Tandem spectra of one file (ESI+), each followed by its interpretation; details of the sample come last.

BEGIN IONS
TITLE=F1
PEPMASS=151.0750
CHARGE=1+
67.0545 8 C5H7+ (C4H4O2 lost)
69.0336 1
79.0542 1
81.0699 1
83.0488 2 C5H7O+ (C4H4O lost)
93.0697 2 C7H9+ (C2H2O2 lost)
95.0489 1
95.0853 23 C7H11+ (C2O2 lost)
105.0697 4 C8H9+ (CH2O2 lost)
123.0437 1
123.0802 32 C8H11O+ (CO lost)
124.0834 1
128.0188 1
151.0751 100 C9H11O2+ (precursor)
END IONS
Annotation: Ion C9H11O2+, likely [M+H]+ of C9H10O2; structure open. RT = 256 s.
Candidates for C9H10O2 [M+H]+, with the chance of each: 0.12 2-Ethyl-4-(2-furanyl)-2-propenal, CCC(C=O)=Cc1ccco1; 0.06 2-methyl-3-(3-methylfuran-2-yl)prop-2-enal, CC(C=O)=Cc1occc1C; 0.82 none of these

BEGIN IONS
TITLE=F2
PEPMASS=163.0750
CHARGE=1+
100.0244 3
105.0333 100 C7H5O+ (C3H6O lost)
106.0365 3
139.9819 5
140.0296 4
163.0750 22 C10H11O2+ (precursor)
END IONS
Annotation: The ion is C10H11O2+. RT = 260 s.
Candidates, with the chance of each: 0.04 3-hydroxypropyl benzoate, O=C(OCCCO)c1ccccc1 as [M+H-H2O]+; 0.04 Benzoylacetone, CC(=O)CC(=O)c1ccccc1 as [M+H]+; 0.04 Allyl benzoate, C=CCOC(=O)c1ccccc1 as [M+H]+; 0.88 none of these

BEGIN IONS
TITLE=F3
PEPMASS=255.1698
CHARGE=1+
86.0599 3
97.0281 7 C5H5O2+ (C8H18N2O lost)
114.0549 4 C5H8NO2+ (C8H15NO lost)
129.0656 8 C5H9N2O2+ (C8H14O lost)
157.0606 100 C6H9N2O3+ (C7H14 lost)
158.0637 3
185.0917 23 C8H13N2O3+ (C5H10 lost)
227.1386 25 C11H19N2O3+ (C2H4 lost)
228.1415 2
255.1697 9 C13H23N2O3+ (precursor)
END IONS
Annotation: Ion C13H23N2O3+, likely [M+H]+ of C13H22N2O3; structure open. Class: Diazines. RT = 264 s.
Candidates for C13H22N2O3 [M+H]+, with the chance of each: 0.13 1,5-diethyl-5-pentan-2-yl-1,3-diazinane-2,4,6-trione, CCCC(C)C1(CC)C(=O)NC(=O)N(CC)C1=O; 0.04 5,5-diethyl-1-pentan-3-yl-1,3-diazinane-2,4,6-trione, CCC(CC)N1C(=O)NC(=O)C(CC)(CC)C1=O; 0.83 none of these

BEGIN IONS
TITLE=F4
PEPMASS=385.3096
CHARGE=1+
81.0700 31 C6H9+
95.0855 34 C7H11+
107.0855 21 C8H11+
109.1013 12 C8H13+
121.1012 25 C9H13+
133.1011 27 C10H13+
135.1165 31 C10H15+
147.1167 22 C11H15+
149.1324 35 C11H17+
161.1324 49 C12H17+
163.1477 22 C12H19+
175.1477 28 C13H19+
339.2687 23 C24H35O+ (C2H6O lost)
385.3086 100 C26H41O2+ (precursor)
END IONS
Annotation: The ion is C26H41O2+. Class: Steroids and steroid derivatives. RT = 384 s

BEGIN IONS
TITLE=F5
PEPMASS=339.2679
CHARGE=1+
81.0699 6 C6H9+
109.1008 7 C8H13+
123.1167 9 C9H15+
135.1167 8 C10H15+
147.1175 5 C11H15+ (C13H20O lost)
161.1325 28 C12H17+ (C12H18O lost)
187.0262 5
229.1590 5 C16H21O+ (C8H14 lost)
307.0233 6
321.2572 22 C24H33+ (H2O lost)
339.2675 100 C24H35O+ (precursor)
END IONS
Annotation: The ion is C24H35O+. RT = 413 s

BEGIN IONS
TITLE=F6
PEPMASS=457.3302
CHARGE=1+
109.1010 22 C8H13+
119.0854 16 C9H11+
121.1009 18 C9H13+
149.0959 100 C10H13O+
161.1322 15 C12H17+
175.1476 24 C13H19+
177.1633 18 C13H21+
185.1319 16 C14H17+
187.1482 20 C14H19+
189.1631 18 C14H21+
193.1581 18 C13H21O+
393.3156 23 C28H41O+ (CH2O2 + H2O lost)
411.3273 26
439.3200 17 C29H43O3+ (H2O lost)
END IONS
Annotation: Ion C29H45O4+, likely [M+H]+ of C29H44O4; structure open. RT = 367 s.
Candidates for C29H44O4 [M+H]+, with the chance of each: 0.11 30-Norhederagenin, C=C1CCC2(C(=O)O)CCC3(C)C(=CCC4C5(C)CCC(O)C(C)(CO)C5CCC43C)C2C1; 0.04 CC(C)=CCCC1=C2C(CC3(C)C2CC(O)C2C4(C)CCC(O)C(C)C4CCC23C)OC1=O; 0.85 none of these

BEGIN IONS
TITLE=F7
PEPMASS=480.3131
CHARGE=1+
75.0265 87 C3H7S+
81.0703 29 C6H9+
95.0852 52 C7H11+
109.1014 34 C8H13+
147.1170 27 C11H15+
159.1170 31 C12H15+
209.1328 29 C16H17+
251.1788 28 C19H23+
307.2408 63
325.2537 44 C23H33O+ (C4H13NO3S lost)
335.2344 58
353.2473 45 C24H33O2+ (C3H13NO2S lost)
462.3054 40
480.3134 100 C27H46NO4S+ (precursor)
END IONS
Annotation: Ion C27H46NO4S+, likely [M+H]+ of C27H45NO4S; structure open. Class: Steroids and steroid derivatives. RT = 294 s.
Candidates for C27H45NO4S [M+H]+, with the chance of each: 0.11 CSCCNC(=O)C=CC(C)C1CCC2C3C(O)C(O)C4CC(O)CCC4(C)C3CCC12C (in silico); 0.04 CSCCNC(=O)CC=C(C)C1CCC2C3C(O)CC4CC(O)CCC4(C)C3CC(O)C12C (in silico); 0.85 none of these

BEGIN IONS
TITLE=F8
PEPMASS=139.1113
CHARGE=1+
55.0547 28 C4H7+ (C5H8O lost)
56.9652 10
69.0701 100 C5H9+ (C4H6O lost)
70.0734 3
74.0966 5
139.1115 4 C9H15O+ (precursor)
END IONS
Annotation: The ion is C9H15O+. RT = 252 s

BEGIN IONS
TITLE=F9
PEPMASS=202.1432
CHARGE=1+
57.0703 14 C4H9+ (C6H11NO3 lost)
69.0701 56 C5H9+ (C5H11NO3 lost)
71.0857 23 C5H11+ (C5H9NO3 lost)
72.0809 6 C4H10N+ (C6H10O3 lost)
86.0964 62 C5H12N+ (C5H8O3 lost)
87.0806 6 C5H11O+ (C5H9NO2 lost)
97.1011 4 C7H13+ (C3H7NO3 lost)
111.1167 48 C8H15+ (C2H5NO3 lost)
139.1114 11 C9H15O+ (CH5NO2 lost)
156.1382 100 C9H18NO+ (CH2O2 lost)
157.1220 18 C9H17O2+ (CH3NO lost)
157.1417 5
184.1327 4 C10H18NO2+ (H2O lost)
END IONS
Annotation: Ion C10H20NO3+, likely [M+H]+ of C10H19NO3; structure open. RT = 253 s

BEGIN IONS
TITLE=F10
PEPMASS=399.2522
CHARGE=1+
107.0854 18 C8H11+
145.1011 9 C11H13+
171.1167 5 C13H15+
173.0956 10 C12H13O+
213.1267 5 C15H17O+ (C10H18O3 lost)
227.1416 9 C16H19O+ (C9H16O3 lost)
229.1595 4 C16H21O+ (C9H14O3 lost)
255.1383 9 C17H19O2+ (C8H16O2 lost)
273.1474 34 C17H21O3+ (C8H14O lost)
353.2489 19
363.2300 20 C25H31O2+ (2 H2O lost)
381.2414 43 C25H33O3+ (H2O lost)
382.2460 5
399.2522 100 C25H35O4+ (precursor)
END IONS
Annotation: The ion is C25H35O4+. Class: Prenol lipids. RT = 251 s

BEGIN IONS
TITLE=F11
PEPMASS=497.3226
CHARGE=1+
57.0340 3
71.0856 4 C5H11+
96.9955 4
97.1010 6 C7H13+
98.9840 60 H4O4P+
111.1160 3
143.0397 4
155.0100 100 C3H8O5P+
173.0207 19 C3H10O6P+
203.9461 3
229.0463 8 C6H14O7P+
444.2208 3
449.6583 4
END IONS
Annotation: [M+H]+ of LPG O-18:1, C24H49O8P. RT = 450 s

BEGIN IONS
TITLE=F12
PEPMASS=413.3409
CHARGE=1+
121.0652 7 C8H9O+
135.0802 9 C9H11O+
159.0802 8 C11H11O+
161.0959 6 C11H13O+
175.1117 7 C12H15O+
215.1436 10 C15H19O+ (C13H26O lost)
229.1572 8
233.1531 10 C15H21O2+ (C13H24 lost)
247.1685 27 C16H23O2+ (C12H22 lost)
249.1870 6
259.1682 21 C17H23O2+ (C11H22 lost)
341.8528 6
395.3282 7
413.3411 100 C28H45O2+ (precursor)
END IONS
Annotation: The ion is C28H45O2+. RT = 465 s

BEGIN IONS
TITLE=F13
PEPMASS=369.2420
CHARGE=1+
81.0703 5 C6H9+
95.0854 9 C7H11+
141.0921 4
157.1010 7 C12H13+
173.0959 16 C12H13O+ (C12H20O2 lost)
175.1115 19 C12H15O+ (C12H18O2 lost)
187.1114 5 C13H15O+ (C11H18O2 lost)
195.1175 6 C15H15+ (C9H18O3 lost)
227.1423 5 C16H19O+ (C8H14O2 lost)
297.1850 6 C20H25O2+ (C4H8O lost)
315.1931 5
327.1927 7
351.2298 6 C24H31O2+ (H2O lost)
369.2422 100 C24H33O3+ (precursor)
END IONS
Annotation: Ion formula probably C24H33O3+. RT = 288 s

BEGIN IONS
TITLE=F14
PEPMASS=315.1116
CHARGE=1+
105.0333 17 C7H5O+
118.0707 2
119.8396 2
133.8746 2
160.0665 2
223.0615 2 C14H9NO2+•
237.0653 4 C14H9N2O2+ (C6H6 lost)
238.0736 3 C14H10N2O2+•
281.2632 2
297.1008 3 C20H13N2O+ (H2O lost)
315.1116 100 C20H15N2O2+ (precursor)
END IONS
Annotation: Ion C20H15N2O2+, likely [M+H]+ of C20H14N2O2; structure open. Class: Anthracenes. RT = 393 s.
Candidates for C20H14N2O2 [M+H]+, with the chance of each: 0.48 1-amino-4-anilinoanthracene-9,10-dione, Nc1ccc(Nc2ccccc2)c2c1C(=O)c1ccccc1C2=O; 0.52 none of these

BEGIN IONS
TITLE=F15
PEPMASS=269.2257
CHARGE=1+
71.0858 9 C5H11+ (C15H18 lost)
129.0695 10 C10H9+ (C10H20 lost)
130.8919 6
131.0854 14 C10H11+ (C10H18 lost)
157.1008 12 C12H13+ (C8H16 lost)
171.1169 11 C13H15+ (C7H14 lost)
179.9451 6
185.1314 8 C14H17+ (C6H12 lost)
213.1637 9 C16H21+ (C4H8 lost)
227.1781 7 C17H23+ (C3H6 lost)
269.2256 100 C20H29+ (precursor)
END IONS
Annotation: The ion is C20H29+. RT = 468 s

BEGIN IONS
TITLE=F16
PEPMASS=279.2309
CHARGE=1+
67.0544 79 C5H7+
69.0702 15 C5H9+
79.0542 13 C6H7+
81.0699 90 C6H9+ (C12H22O2 lost)
83.0857 14 C6H11+ (C12H20O2 lost)
93.0699 29 C7H9+ (C11H22O2 lost)
95.0852 100 C7H11+ (C11H20O2 lost)
107.0854 35 C8H11+ (C10H20O2 lost)
109.1010 47 C8H13+ (C10H18O2 lost)
121.1007 33 C9H13+ (C9H18O2 lost)
123.1166 18 C9H15+ (C9H16O2 lost)
135.1174 26 C10H15+ (C8H16O2 lost)
149.1322 14 C11H17+ (C7H14O2 lost)
261.2206 46 C18H29O+ (H2O lost)
END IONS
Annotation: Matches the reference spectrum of FA 18:3: C18H30O2, ion [M+H]+. RT = 344 s

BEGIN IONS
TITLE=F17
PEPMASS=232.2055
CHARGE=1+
87.9767 3
134.0957 2 C9H12N+ (C7H14 lost)
140.8189 2
143.9436 2
146.9839 2
148.1118 6 C10H14N+ (C6H12 lost)
154.1504 3
162.1275 4 C11H16N+ (C5H10 lost)
174.1276 6 C12H16N+ (C4H10 lost)
190.1589 4 C13H20N+ (C3H6 lost)
215.1263 2
232.2057 100 C16H26N+ (precursor)
END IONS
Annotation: The ion is C16H26N+. RT = 542 s.
Candidates for C16H25N [M+H]+, with the chance of each: 0.09 CC(C)C1=CC2(C#N)C(C)CCCC2(C)CC1; 0.08 CC1CCCC2(C)CCC(C#N)(C(C)C)C=C12; 0.04 CC(C)C1=CC2(CCC(C)C2C#N)C(C)CC1; 0.03 CC1C=C2N3CCCC4CCC(C1)C24CCC3 (in silico); 0.76 none of these

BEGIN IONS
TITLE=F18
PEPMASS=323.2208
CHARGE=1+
80.9496 2
95.0854 3
123.0439 100 C7H7O2+
124.0476 4
145.1136 2
163.0753 4
175.9621 3
203.9412 3
250.7616 3
305.2099 47 C19H29O3+ (H2O lost)
306.2139 3
END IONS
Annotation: Ion C19H31O4+, likely [M+H]+ of C19H30O4; structure open. RT = 342 s.
Candidates for C19H30O4 [M+H]+, with the chance of each: 0.17 O=C(O)CCCCCCCCCCCCc1cc(O)cc(O)c1 (in silico); 0.83 none of these

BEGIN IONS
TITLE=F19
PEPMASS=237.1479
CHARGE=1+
57.0702 8 C4H9+ (C10H12O3 lost)
90.9765 6
98.0419 6
109.0649 10 C7H9O+ (C7H12O2 lost)
156.0530 7
191.1426 100 C13H19O+ (CH2O2 lost)
193.1572 10
201.1277 6 C14H17O+ (2 H2O lost)
219.1372 10 C14H19O2+ (H2O lost)
237.1479 29 C14H21O3+ (precursor)
END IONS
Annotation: Ion C14H21O3+, likely [M+H]+ of C14H20O3; structure open. RT = 290 s

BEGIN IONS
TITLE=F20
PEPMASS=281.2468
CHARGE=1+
57.0703 57 C4H9+
67.0544 52 C5H7+
71.0857 53 C5H11+
79.0541 28 C6H7+
81.0700 100 C6H9+
83.0854 28 C6H11+ (C12H22O2 lost)
95.0854 54 C7H11+ (C11H22O2 lost)
107.0853 35 C8H11+ (C10H22O2 lost)
109.1011 27 C8H13+ (C10H20O2 lost)
123.1168 32 C9H15+ (C9H18O2 lost)
133.1010 33 C10H13+ (C8H20O2 lost)
141.1273 34 C9H17O+ (C9H16O lost)
245.2259 25 C18H29+ (2 H2O lost)
263.2368 13 C18H31O+ (H2O lost)
END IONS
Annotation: The ion is C18H33O2+. RT = 430 s

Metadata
Sample origin: Rattus norvegicus
Acquired on: Q Exactive
Material: cecum
Setting: site NY
Method: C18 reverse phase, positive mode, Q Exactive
Extract: 50% MeOH
Dataset: CMI - SEED - Cecum Metabolomics
Accession: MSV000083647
